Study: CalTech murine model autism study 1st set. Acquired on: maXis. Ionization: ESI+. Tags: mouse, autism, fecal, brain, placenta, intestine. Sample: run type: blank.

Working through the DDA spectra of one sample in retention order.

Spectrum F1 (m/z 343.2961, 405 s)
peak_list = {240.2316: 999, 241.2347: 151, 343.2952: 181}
Composition C19H39N2O3+; not identified further. Likely class: Carboxylic acids and derivatives.

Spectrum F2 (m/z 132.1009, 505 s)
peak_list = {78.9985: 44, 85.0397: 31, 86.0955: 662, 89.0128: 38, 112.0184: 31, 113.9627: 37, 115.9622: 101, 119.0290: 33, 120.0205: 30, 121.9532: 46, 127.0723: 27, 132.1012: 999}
Ion C6H14NO2+, likely [M+H]+ of C6H13NO2; structure open. Likely class: Carboxylic acids and derivatives.
Candidates for C6H13NO2 [M+H]+, with the chance of each: Leucine, CC(C)CC(N)C(=O)O 0.26; Isoleucine, CCC(C)C(N)C(=O)O 0.06; other 0.68

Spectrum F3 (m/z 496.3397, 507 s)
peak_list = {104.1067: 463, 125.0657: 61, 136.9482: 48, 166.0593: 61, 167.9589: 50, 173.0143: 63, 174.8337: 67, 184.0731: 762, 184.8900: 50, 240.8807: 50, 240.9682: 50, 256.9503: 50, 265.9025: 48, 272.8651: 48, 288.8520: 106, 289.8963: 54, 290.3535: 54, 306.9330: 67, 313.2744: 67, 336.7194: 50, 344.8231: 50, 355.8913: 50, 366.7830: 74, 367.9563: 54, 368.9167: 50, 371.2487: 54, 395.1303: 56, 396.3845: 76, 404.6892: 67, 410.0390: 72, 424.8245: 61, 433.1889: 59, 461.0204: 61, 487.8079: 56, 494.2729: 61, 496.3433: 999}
Assigned ions: 313.2744 C19H37O3+, 184.0731 C5H15NO4P+, 104.1067 C5H14NO+. LPC 16:0, C24H50NO7P, [M+H]+; lysophosphatidylcholine by its class-specific fragments.

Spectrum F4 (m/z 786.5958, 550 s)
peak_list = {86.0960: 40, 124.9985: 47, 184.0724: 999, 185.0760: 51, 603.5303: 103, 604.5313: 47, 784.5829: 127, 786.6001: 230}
Assigned ions: 603.5303 C39H71O4+, 184.0724 C5H15NO4P+, 124.9985 C2H6O4P+, 86.0960 C5H12N+. Level 3: PC 36:2 | C44H84NO8P | [M+H]+.

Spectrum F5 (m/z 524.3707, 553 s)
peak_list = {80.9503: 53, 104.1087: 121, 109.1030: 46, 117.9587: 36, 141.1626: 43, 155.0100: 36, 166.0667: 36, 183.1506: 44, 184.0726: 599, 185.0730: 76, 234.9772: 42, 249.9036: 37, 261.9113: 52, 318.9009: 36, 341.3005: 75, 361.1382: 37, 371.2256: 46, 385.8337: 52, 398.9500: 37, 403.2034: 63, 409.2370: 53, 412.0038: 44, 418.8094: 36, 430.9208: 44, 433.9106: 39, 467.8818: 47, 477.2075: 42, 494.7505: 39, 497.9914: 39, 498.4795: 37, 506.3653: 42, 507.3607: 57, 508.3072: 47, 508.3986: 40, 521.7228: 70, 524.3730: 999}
Composition C26H55NO7P+; not identified further. Likely class: Glycerophospholipids.

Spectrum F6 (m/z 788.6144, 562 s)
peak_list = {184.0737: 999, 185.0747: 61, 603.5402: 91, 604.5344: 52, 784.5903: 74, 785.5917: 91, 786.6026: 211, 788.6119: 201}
PC 36:1, C44H86NO8P, [M+H]+; phosphatidylcholine by its class-specific fragments. Only the total of carbons and double bonds is known.

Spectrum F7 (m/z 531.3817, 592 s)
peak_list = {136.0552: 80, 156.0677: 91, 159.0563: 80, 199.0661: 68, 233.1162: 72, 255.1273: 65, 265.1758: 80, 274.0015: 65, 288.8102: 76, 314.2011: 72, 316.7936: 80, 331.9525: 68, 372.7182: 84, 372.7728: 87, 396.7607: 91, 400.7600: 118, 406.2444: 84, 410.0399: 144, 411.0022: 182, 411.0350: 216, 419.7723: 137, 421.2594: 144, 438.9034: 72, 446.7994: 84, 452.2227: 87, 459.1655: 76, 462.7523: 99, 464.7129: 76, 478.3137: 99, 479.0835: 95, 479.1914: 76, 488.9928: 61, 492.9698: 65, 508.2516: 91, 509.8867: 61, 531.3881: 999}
No confident match or formula.

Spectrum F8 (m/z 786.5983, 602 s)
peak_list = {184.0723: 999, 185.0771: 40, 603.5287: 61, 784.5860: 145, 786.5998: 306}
Level 3: PC 36:2 | C44H84NO8P | [M+H]+.

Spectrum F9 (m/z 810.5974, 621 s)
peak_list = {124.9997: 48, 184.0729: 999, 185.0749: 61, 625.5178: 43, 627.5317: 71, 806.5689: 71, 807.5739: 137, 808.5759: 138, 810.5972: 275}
Assigned ions: 627.5317 C41H71O4+, 184.0729 C5H15NO4P+, 124.9997 C2H6O4P+. Ion C46H85NO8P+, likely [M+H]+ of C46H84NO8P; structure open. Likely class: Glycerophospholipids.

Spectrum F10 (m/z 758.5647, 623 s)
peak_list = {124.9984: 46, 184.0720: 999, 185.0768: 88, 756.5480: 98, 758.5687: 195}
Peaks explained: 184.0720 C5H15NO4P+, 124.9984 C2H6O4P+. Fragments are those of a phosphatidylcholine. Mass fits PC 34:2, C42H80NO8P, as [M+H]+.

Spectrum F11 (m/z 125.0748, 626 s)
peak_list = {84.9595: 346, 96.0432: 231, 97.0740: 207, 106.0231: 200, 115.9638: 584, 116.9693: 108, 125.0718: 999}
No confident match or formula.

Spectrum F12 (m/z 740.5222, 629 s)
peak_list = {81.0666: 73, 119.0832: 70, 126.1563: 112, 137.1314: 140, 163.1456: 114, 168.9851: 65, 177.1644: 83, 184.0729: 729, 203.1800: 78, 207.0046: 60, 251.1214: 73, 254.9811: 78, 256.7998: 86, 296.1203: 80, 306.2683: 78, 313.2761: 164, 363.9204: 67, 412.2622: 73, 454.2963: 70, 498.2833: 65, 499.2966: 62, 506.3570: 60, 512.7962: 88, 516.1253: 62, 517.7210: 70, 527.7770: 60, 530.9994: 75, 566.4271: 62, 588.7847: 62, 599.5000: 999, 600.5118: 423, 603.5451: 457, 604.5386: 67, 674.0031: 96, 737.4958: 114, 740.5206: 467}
Assigned ions: 599.5000 C39H67O4+, 184.0729 C5H15NO4P+. Composition C41H75NO8P+; not identified further. Likely class: Glycerophospholipids.

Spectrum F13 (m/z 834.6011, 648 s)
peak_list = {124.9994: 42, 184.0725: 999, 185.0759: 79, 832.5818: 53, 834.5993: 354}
Main product ions: 184.0725 C5H15NO4P+, 124.9994 C2H6O4P+. phosphatidylcholine; PC 40:6; C48H84NO8P; [M+H]+.

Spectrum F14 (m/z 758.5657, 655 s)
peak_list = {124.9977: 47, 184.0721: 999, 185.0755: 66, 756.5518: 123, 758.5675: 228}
[M+H]+ of PC 34:2, C42H80NO8P (rule-based lipid annotation).

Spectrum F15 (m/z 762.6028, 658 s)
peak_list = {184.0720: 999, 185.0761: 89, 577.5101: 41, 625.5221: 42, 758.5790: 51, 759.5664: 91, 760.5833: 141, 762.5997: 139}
Level 3: PC 34:0 | C42H84NO8P | [M+H]+.

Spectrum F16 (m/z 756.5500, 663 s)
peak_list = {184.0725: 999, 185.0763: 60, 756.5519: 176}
Fragments are those of a phosphatidylcholine. Mass fits PC 34:3, C42H78NO8P, as [M+H]+. Sum composition; the individual chains are not resolved.

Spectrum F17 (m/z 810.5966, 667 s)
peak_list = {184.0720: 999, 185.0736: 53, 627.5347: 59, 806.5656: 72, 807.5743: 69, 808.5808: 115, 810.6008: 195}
Peaks explained: 627.5347 C41H71O4+, 184.0720 C5H15NO4P+. Ion C46H85NO8P+, likely [M+H]+ of C46H84NO8P; structure open. Likely class: Glycerophospholipids.

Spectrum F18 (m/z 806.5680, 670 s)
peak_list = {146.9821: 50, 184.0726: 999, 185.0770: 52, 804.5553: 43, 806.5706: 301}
Ion C46H81NO8P+, likely [M+H]+ of C46H80NO8P; structure open. Likely class: Glycerophospholipids.
